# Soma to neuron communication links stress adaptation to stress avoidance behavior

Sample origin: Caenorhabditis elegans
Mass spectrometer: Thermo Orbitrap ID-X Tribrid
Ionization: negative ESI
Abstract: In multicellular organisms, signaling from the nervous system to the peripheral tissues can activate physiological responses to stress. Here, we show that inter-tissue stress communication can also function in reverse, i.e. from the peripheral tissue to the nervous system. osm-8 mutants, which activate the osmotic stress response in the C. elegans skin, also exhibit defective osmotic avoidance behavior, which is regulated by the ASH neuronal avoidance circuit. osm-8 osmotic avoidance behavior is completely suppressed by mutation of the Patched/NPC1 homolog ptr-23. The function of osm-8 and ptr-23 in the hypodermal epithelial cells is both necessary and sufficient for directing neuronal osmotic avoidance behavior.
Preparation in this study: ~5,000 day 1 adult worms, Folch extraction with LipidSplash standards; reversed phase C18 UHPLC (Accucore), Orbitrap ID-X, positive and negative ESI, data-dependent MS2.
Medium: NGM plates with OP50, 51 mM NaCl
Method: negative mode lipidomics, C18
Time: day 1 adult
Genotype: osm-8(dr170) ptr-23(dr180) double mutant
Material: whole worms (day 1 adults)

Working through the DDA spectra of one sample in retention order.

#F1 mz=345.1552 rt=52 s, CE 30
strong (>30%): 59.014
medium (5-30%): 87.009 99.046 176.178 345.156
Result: The ion is C16H25O8-.
Peak assignments: m/z 59.014 C2H3O2-; m/z 87.009 C3H3O3-; m/z 99.046 C5H7O2-; m/z 345.156 C16H25O8- precursor

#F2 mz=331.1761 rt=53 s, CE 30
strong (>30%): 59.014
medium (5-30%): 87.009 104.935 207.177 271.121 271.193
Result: The ion is C16H27O7-.
Peak assignments: m/z 59.014 C2H3O2-; m/z 87.009 C3H3O3-

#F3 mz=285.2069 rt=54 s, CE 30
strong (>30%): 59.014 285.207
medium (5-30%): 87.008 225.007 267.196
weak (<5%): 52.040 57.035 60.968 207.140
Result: The ion is C16H29O4-.
Peak assignments: m/z 57.035 C3H5O-; m/z 59.014 C2H3O2-; m/z 87.008 C3H3O3-; m/z 207.140 C13H19O2-; m/z 267.196 C16H27O3-; m/z 285.207 C16H29O4- precursor

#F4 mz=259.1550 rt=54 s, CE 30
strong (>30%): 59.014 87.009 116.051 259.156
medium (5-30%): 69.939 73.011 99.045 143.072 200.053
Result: The ion is C13H23O5-.
Peak assignments: m/z 59.014 C2H3O2-; m/z 87.009 C3H3O3-; m/z 99.045 C5H7O2-; m/z 143.072 C7H11O3-; m/z 259.156 C13H23O5- precursor

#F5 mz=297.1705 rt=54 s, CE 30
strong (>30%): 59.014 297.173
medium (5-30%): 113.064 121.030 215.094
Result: The ion is C16H25O5-.
Peak assignments: m/z 59.014 C2H3O2-; m/z 121.030 C7H5O2-; m/z 297.173 C16H25O5- precursor
